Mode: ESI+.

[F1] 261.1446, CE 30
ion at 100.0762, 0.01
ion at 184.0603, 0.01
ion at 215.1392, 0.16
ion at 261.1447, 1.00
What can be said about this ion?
C11H21N2O5+; most likely C11H20N2O5 as [M+H]+. No structure assigned. Likely class: Carboxylic acids and derivatives. Confidence 0.95. RT 706 s.
Structure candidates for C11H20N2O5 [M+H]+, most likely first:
CC(=O)NCCCCNC(CCC(=O)O)C(=O)O (14%)
not listed (86%)
Peaks:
215.1392 = C10H19N2O3+
261.1447 = C11H21N2O5+ (precursor)

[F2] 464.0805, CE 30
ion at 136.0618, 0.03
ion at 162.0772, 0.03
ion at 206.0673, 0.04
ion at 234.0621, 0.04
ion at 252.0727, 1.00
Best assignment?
[M+H]+ of 2-[[9-[(2S,3S,4R,5R)-3,4-dihydroxy-5-(phosphonooxymethyl)oxolan-2-yl]purin-6-yl]amino]butanedioic acid (C14H18N5O11P); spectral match. O=C(O)CC(Nc1ncnc2c1ncn2C1OC(COP(=O)(O)O)C(O)C1O)C(=O)O. Class: Nucleosides, nucleotides, and analogues / Purine nucleotides. RT 707 s.
Peaks:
252.0727 = C8H14NO8+

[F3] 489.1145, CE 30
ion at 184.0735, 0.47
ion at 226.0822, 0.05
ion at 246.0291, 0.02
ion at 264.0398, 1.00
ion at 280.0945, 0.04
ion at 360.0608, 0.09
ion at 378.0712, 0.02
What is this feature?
Citicoline, C14H27N4O11P2, [M]+, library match (level 2). SMILES C[N+](C)(C)CCOP(=O)(O)OP(=O)(O)OCC1OC(n2ccc(N)nc2=O)C(O)C1O. Compound class: Nucleosides, nucleotides, and analogues / Pyrimidine nucleotides. RT 707 s.
Peaks:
184.0735 = C5H15NO4P+ phosphocholine head group
226.0822 = C9H12N3O4+ (*CC1OC(n2ccc(N)nc2=O)C(O)C1O)
280.0945 = C12H14N3O5+
360.0608 = C12H15N3O8P+

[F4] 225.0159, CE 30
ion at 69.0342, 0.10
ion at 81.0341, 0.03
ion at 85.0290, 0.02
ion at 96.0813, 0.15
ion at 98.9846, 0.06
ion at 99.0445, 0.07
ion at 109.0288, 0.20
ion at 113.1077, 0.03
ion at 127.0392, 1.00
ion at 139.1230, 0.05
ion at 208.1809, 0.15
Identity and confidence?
The ion is C6H10O7P+. Confidence 1.00. RT 708 s.
Peaks:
69.0342 = C4H5O+
98.9846 = H4O4P+
99.0445 = C5H7O2+
109.0288 = C6H5O2+
127.0392 = C6H7O3+

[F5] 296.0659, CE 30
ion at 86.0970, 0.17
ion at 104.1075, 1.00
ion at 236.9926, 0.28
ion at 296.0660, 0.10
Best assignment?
Best structure, with high confidence: Glycero-3-phosphocholine, C[N+](C)(C)CCOP(=O)([O-])OCC(O)CO (C8H20NO6P, [M+K]+). Likely class: Glycerophospholipids. Confidence 0.95. RT 718 s.
Structure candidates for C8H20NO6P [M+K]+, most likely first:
Glycero-3-phosphocholine, C[N+](C)(C)CCOP(=O)([O-])OCC(O)CO (95%)
not listed (5%)
Peaks:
86.0970 = C5H12N+
104.1075 = C5H14NO+ choline
236.9926 = C5H11KO6P+ (*CCOP(=O)([O-])OCC(O)CO)
296.0660 = C8H20KNO6P+ (precursor)

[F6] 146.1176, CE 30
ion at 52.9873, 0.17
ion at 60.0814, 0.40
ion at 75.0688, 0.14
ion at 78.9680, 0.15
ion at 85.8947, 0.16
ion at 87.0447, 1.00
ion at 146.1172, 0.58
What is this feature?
The ion is C7H16NO2+. Confidence 1.00. RT 736 s.
Peaks:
60.0814 = C3H10N+
87.0447 = C4H7O2+
146.1172 = C7H16NO2+ (precursor)

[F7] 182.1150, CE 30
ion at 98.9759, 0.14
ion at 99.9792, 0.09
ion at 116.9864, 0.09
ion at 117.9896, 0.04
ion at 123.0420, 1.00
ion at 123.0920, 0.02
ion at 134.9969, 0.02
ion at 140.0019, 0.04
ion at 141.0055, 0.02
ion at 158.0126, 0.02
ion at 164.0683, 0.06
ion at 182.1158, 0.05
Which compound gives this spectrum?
The ion is C8H17NNaO2+. This ion alone may not settle the call. Confidence 0.98. RT 754 s.
Peaks:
123.0420 = C5H8NaO2+
182.1158 = C8H17NNaO2+ (precursor)

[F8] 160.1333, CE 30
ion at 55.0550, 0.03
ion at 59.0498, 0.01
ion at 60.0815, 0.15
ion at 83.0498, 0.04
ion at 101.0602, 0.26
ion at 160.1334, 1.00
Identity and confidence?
The ion is C8H18NO2+. Confidence 1.00. RT 756 s.
Peaks:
55.0550 = C4H7+
60.0815 = C3H10N+
83.0498 = C5H7O+
101.0602 = C5H9O2+
160.1334 = C8H18NO2+ (precursor)

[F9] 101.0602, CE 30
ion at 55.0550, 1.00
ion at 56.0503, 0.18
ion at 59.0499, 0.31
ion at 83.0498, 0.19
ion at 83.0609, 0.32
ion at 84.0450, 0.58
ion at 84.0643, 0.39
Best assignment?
C5H9O2+; most likely C5H8O2 as [M+H]+. No structure assigned. Confidence 0.91. RT 758 s.
Structure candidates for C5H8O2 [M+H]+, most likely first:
5-valerolactone, O=C1CCCCO1 (26%)
not listed (74%)
Peaks:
55.0550 = C4H7+
59.0499 = C3H7O+
83.0498 = C5H7O+

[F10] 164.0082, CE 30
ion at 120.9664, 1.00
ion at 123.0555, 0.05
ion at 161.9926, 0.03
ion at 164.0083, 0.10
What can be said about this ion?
Best structure, with high confidence: Ethanolamine phosphate, NCCOP(=O)(O)O (C2H8NO4P, [M+Na]+). Likely class: Organic phosphoric acids and derivatives. Confidence 0.94. RT 775 s.
Structure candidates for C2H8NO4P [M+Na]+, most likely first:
Ethanolamine phosphate, NCCOP(=O)(O)O (94%)
not listed (6%)
Peaks:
120.9664 = H3NaO4P+
164.0083 = C2H8NNaO4P+ (precursor)

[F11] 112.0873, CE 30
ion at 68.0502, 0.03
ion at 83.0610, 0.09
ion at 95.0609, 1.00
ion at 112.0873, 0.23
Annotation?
Best structure, with high confidence: Histamine, NCCc1c[nH]cn1 (C5H9N3, [M+H]+). Likely class: Organonitrogen compounds. Confidence 0.97. RT 784 s.
Structure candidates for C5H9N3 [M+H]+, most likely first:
Histamine, NCCc1c[nH]cn1 (97%)
not listed (3%)
Peaks:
83.0610 = C4H7N2+
95.0609 = C5H7N2+
112.0873 = C5H10N3+ (precursor)

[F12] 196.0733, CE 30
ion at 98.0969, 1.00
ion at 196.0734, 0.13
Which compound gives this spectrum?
The ion is C6H15NO4P+. Likely class: Organic phosphoric acids and derivatives. Confidence 0.97. RT 805 s.
Peaks:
98.0969 = C6H12N+
196.0734 = C6H15NO4P+ (precursor)

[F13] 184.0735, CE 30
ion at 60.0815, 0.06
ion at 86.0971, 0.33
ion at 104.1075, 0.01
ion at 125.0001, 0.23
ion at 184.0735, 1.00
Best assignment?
The ion is C5H15NO4P+. Confidence 1.00. RT 858 s.
Peaks:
60.0815 = C3H10N+
86.0971 = C5H12N+
125.0001 = C2H6O4P+
184.0735 = C5H15NO4P+ (precursor)

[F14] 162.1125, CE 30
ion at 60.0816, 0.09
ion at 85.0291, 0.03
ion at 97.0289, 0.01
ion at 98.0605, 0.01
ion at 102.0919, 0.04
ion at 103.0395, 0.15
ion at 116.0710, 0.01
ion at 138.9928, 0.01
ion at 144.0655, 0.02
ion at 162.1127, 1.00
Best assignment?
The ion is C7H16NO3+. Confidence 1.00. RT 870 s.
Peaks:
60.0816 = C3H10N+
85.0291 = C4H5O2+
98.0605 = C5H8NO+
102.0919 = C5H12NO+
103.0395 = C4H7O3+
162.1127 = C7H16NO3+ (precursor)

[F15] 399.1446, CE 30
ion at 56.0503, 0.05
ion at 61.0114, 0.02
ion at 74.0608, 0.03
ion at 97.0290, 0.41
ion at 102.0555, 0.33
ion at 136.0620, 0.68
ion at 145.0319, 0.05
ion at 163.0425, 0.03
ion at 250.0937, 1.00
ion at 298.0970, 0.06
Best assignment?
C15H22N6O5S, seen as [M+H]+. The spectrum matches S-adenosyl-L-methionine, C[S+](CCC(N)C(=O)[O-])CC1OC(n2cnc3c(N)ncnc32)C(O)C1O (MSI level 2). (Nucleosides, nucleotides, and analogues > 5-deoxyribonucleosides). RT 876 s.
Peaks:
56.0503 = C3H6N+
61.0114 = C2H5S+
74.0608 = C3H8NO+
97.0290 = C5H5O2+
102.0555 = C4H8NO2+
136.0620 = C5H6N5+ protonated adenine
145.0319 = C6H9O2S+
163.0425 = C6H11O3S+
250.0937 = C10H12N5O3+ (*CC1OC(n2cnc3c(N)ncnc32)C(O)C1O)
298.0970 = C11H16N5O3S+

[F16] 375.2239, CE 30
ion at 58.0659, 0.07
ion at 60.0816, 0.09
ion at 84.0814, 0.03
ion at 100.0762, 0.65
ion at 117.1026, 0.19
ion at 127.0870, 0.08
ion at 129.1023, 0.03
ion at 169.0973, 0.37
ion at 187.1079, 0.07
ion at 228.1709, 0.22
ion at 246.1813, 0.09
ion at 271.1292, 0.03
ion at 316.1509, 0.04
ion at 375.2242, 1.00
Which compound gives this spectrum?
The ion is C16H31N4O6+. Likely class: Carboxylic acids and derivatives. Confidence 0.93. RT 892 s.
Peaks:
58.0659 = C3H8N+
60.0816 = C3H10N+
100.0762 = C5H10NO+
117.1026 = C5H13N2O+
127.0870 = C6H11N2O+
169.0973 = C8H13N2O2+
187.1079 = C8H15N2O3+
228.1709 = C11H22N3O2+
246.1813 = C11H24N3O3+
316.1509 = C13H22N3O6+
375.2242 = C16H31N4O6+ (precursor)

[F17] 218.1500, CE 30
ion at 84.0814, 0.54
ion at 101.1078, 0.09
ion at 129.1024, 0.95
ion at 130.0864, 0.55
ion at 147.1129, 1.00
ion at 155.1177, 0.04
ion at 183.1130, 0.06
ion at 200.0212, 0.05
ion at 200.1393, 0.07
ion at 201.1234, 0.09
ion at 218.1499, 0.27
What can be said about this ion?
The ion is C9H20N3O3+. Confidence 1.00. RT 907 s.
Peaks:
84.0814 = C5H10N+
101.1078 = C5H13N2+
129.1024 = C6H13N2O+
130.0864 = C6H12NO2+
147.1129 = C6H15N2O2+
155.1177 = C8H15N2O+
183.1130 = C9H15N2O2+
200.1393 = C9H18N3O2+
201.1234 = C9H17N2O3+
218.1499 = C9H20N3O3+ (precursor)

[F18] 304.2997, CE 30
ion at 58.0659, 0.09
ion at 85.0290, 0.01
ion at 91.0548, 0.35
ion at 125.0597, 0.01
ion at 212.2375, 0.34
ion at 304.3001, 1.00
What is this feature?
The ion is C21H38N+. Likely class: Benzene and substituted derivatives. Confidence 1.00. RT 934 s.
Peaks:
58.0659 = C3H8N+
91.0548 = C7H7+
212.2375 = C14H30N+
304.3001 = C21H38N+ (precursor)

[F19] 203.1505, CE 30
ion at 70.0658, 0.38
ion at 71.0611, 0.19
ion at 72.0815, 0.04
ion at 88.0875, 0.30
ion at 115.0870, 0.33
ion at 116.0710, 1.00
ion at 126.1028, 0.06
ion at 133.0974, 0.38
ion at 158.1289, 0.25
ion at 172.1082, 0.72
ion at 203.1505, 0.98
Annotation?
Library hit: Symmetric dimethylarginine; C8H18N4O2; [M+H]+; CN=C(NC)NCCCC(N)C(=O)O. Ambiguous: N,N-dimethylarginine (CN(C)C(N)=NCCCC(N)C(=O)O) fits too. Class: Organic acids and derivatives / Carboxylic acids and derivatives. RT 947 s.
Peaks:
70.0658 = C4H8N+
71.0611 = C3H7N2+
72.0815 = C4H10N+
88.0875 = C3H10N3+
115.0870 = C5H11N2O+
116.0710 = C5H10NO2+
126.1028 = C6H12N3+
133.0974 = C5H13N2O2+
158.1289 = C7H16N3O+
172.1082 = C7H14N3O2+
203.1505 = C8H19N4O2+ (precursor)

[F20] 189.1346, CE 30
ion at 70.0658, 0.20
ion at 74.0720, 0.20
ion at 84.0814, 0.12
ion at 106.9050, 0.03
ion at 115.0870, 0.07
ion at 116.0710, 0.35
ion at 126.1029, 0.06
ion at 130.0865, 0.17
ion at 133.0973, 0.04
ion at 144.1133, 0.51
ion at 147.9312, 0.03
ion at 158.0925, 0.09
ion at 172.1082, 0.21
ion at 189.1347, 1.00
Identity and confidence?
Targinine, C7H16N4O2, [M+H]+, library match (level 2). SMILES CNC(=N)NCCCC(N)C(=O)O. (Organic acids and derivatives / Carboxylic acids and derivatives). RT 972 s.
Peaks:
70.0658 = C4H8N+
115.0870 = C5H11N2O+
116.0710 = C5H10NO2+ (*CCCC(N)C(=O)O)
126.1029 = C6H12N3+
133.0973 = C5H13N2O2+ (*NCCCC(N)C(=O)O)
144.1133 = C6H14N3O+
158.0925 = C6H12N3O2+
172.1082 = C7H14N3O2+
189.1347 = C7H17N4O2+ (precursor)

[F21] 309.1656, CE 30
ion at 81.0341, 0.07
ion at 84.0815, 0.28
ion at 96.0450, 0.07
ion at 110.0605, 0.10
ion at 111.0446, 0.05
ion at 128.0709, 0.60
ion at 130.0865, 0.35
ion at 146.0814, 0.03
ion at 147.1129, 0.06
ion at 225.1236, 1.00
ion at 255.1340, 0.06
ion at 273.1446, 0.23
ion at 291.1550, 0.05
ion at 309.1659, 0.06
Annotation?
Neutral formula C12H24N2O7 ([M+H]+); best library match fructosyl-lysine, SMILES NC(CCCCNCC(=O)C(O)C(O)C(O)CO)C(=O)O. RT 991 s.
Peaks:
81.0341 = C5H5O+
84.0815 = C5H10N+
96.0450 = C5H6NO+
110.0605 = C6H8NO+
111.0446 = C6H7O2+
128.0709 = C6H10NO2+
130.0865 = C6H12NO2+ (*CCCCC(N)C(=O)O)
146.0814 = C6H12NO3+
147.1129 = C6H15N2O2+ (*NCCCCC(N)C(=O)O)
225.1236 = C11H17N2O3+
255.1340 = C12H19N2O4+
309.1659 = C12H25N2O7+ (precursor)

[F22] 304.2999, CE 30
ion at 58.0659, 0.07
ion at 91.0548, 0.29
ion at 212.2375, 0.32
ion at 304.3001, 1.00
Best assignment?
The ion is C21H38N+. Likely class: Benzene and substituted derivatives. Confidence 1.00. RT 997 s.
Peaks:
58.0659 = C3H8N+
91.0548 = C7H7+
212.2375 = C14H30N+
304.3001 = C21H38N+ (precursor)

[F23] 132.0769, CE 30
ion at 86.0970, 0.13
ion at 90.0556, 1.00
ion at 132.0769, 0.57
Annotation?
The ion is C4H10N3O2+. Likely class: Carboxylic acids and derivatives. Confidence 1.00. RT 1000 s.
Structure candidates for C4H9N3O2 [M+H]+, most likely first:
Creatine, CN(CC(=O)O)C(=N)N (11%)
not listed (89%)
Peaks:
90.0556 = C3H8NO2+
132.0769 = C4H10N3O2+ (precursor)

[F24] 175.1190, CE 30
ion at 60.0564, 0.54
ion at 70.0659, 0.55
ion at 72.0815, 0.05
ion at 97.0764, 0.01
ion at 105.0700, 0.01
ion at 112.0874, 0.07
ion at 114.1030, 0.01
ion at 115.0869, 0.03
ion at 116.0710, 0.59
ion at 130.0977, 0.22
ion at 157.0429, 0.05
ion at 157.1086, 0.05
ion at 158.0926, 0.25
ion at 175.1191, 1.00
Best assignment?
Arginine, C6H14N4O2, [M+H]+, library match (level 2). SMILES N=C(N)NCCCC(N)C(=O)O. RT 1004 s.
Peaks:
70.0659 = C4H8N+
72.0815 = C4H10N+
112.0874 = C5H10N3+
114.1030 = C5H12N3+
115.0869 = C5H11N2O+
116.0710 = C5H10NO2+ (*CCCC(N)C(=O)O)
130.0977 = C5H12N3O+
157.1086 = C6H13N4O+
158.0926 = C6H12N3O2+
175.1191 = C6H15N4O2+ (precursor)

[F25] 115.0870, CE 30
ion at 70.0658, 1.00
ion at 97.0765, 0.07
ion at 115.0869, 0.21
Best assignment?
C5H11N2O+; most likely C5H10N2O as [M+H]+. No structure assigned. Likely class: Carboxylic acids and derivatives. Confidence 0.96. RT 1040 s.
Structure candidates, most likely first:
3-aminopiperidin-2-one, NC1CCCNC1=O as [M+H]+ (43%)
Ornithine, NCCCC(N)C(=O)O as [M+H-H2O]+ (26%)
not listed (31%)
Peaks:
70.0658 = C4H8N+
97.0765 = C5H9N2+
115.0869 = C5H11N2O+ (precursor)

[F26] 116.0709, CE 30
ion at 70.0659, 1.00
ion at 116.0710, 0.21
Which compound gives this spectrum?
Best structure, with high confidence: Proline, O=C(O)C1CCCN1 (C5H9NO2, [M+H]+). Likely class: Carboxylic acids and derivatives. Confidence 0.92. RT 1044 s.
Structure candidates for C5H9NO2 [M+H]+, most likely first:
Proline, O=C(O)C1CCCN1 (92%)
not listed (8%)
Peaks:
70.0659 = C4H8N+ pyrrolinium (proline/pyrrolidine immonium)
116.0710 = C5H10NO2+ (precursor)

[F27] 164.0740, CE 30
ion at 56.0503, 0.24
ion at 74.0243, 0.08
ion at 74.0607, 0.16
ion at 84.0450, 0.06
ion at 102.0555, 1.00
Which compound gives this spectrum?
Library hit: S-methylmethionine; C6H14NO2S; [M]+; C[S+](C)CCC(N)C(=O)O. RT 1067 s.
Peaks:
56.0503 = C3H6N+
74.0243 = C2H4NO2+
74.0607 = C3H8NO+
84.0450 = C4H6NO+
102.0555 = C4H8NO2+ (*CCC(N)C(=O)O)

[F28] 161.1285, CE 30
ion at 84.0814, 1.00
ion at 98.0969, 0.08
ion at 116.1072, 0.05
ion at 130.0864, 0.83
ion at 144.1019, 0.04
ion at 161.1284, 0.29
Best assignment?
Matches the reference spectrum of N-Methyllysine. Formula C7H16N2O2, ion [M+H]+, structure CNCCCCC(N)C(=O)O. RT 1082 s.
Peaks:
84.0814 = C5H10N+
98.0969 = C6H12N+
116.1072 = C6H14NO+
130.0864 = C6H12NO2+
144.1019 = C7H14NO2+
161.1284 = C7H17N2O2+ (precursor)

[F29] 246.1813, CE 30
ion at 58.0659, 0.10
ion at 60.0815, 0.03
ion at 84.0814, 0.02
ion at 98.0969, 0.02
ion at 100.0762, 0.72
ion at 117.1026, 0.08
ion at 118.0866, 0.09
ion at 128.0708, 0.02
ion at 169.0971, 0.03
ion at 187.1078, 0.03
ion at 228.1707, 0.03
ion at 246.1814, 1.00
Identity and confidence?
C11H24N3O3+; most likely C11H24N3O3 as [M]+. No structure assigned. Likely class: Carboxylic acids and derivatives. Confidence 0.71. RT 1120 s.
Structure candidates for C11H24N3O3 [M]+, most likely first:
C[N+](C)(C)CC(=O)NCCCCC(N)C(=O)O (22%)
C[N+](C)(C)CC(=O)NC(CCCCN)C(=O)O (in silico) (12%)
not listed (66%)
Peaks:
58.0659 = C3H8N+
60.0815 = C3H10N+
100.0762 = C5H10NO+
117.1026 = C5H13N2O+
118.0866 = C5H12NO2+
169.0971 = C8H13N2O2+
246.1814 = C11H24N3O3+ (precursor)

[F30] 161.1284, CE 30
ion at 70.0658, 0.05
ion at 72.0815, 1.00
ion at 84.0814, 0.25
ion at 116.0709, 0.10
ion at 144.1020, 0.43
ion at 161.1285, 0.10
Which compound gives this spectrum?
The ion is C7H17N2O2+. Likely class: Carboxylic acids and derivatives. Confidence 1.00. RT 1164 s.
Peaks:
70.0658 = C4H8N+
72.0815 = C4H10N+
84.0814 = C5H10N+
116.0709 = C5H10NO2+
144.1020 = C7H14NO2+
161.1285 = C7H17N2O2+ (precursor)

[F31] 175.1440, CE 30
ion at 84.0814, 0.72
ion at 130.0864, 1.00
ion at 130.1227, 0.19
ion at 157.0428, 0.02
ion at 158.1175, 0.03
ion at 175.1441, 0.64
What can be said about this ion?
C8H19N2O2+; most likely C8H18N2O2 as [M+H]+. No structure assigned. Confidence 0.81. RT 1203 s.
Structure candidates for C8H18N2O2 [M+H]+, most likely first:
N6,N6-Dimethyllysine, CN(C)CCCCC(N)C(=O)O (38%)
2-amino-6-(ethylamino)hexanoic acid, CCNCCCCC(N)C(=O)O (5%)
not listed (57%)
Peaks:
84.0814 = C5H10N+
130.0864 = C6H12NO2+
130.1227 = C7H16NO+
175.1441 = C8H19N2O2+ (precursor)

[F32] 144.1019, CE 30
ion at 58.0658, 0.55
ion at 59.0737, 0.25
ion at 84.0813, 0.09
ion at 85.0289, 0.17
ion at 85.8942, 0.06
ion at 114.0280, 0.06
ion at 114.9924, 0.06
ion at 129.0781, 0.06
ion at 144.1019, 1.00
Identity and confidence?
The ion is C7H14NO2+. Confidence 1.00. RT 1203 s.
Structure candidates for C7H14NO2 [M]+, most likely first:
trimethyl-(2-oxooxolan-3-yl)azanium, C[N+](C)(C)C1CCOC1=O (15%)
4-(trimethylammonio)but-2-enoate, C[N+](C)(C)CC=CC(=O)O (7%)
not listed (78%)
Peaks:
58.0658 = C3H8N+
84.0813 = C5H10N+
85.0289 = C4H5O2+
144.1019 = C7H14NO2+ (precursor)

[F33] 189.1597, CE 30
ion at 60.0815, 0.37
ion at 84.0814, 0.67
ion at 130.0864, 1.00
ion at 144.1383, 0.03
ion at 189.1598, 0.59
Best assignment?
The ion is C9H21N2O2+. Likely class: Carboxylic acids and derivatives. Confidence 1.00. RT 1235 s.
Peaks:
60.0815 = C3H10N+
84.0814 = C5H10N+
130.0864 = C6H12NO2+
189.1598 = C9H21N2O2+ (precursor)

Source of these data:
Organism: Mus musculus
Mass spectrometer: Thermo Q Exactive HF-X Orbitrap
Sample metadata: extract: acetonitrile/methanol/water 4/4/2; method: HILIC positive mode; material: Liver; treatment: fed (control); genotype: wild type
Study: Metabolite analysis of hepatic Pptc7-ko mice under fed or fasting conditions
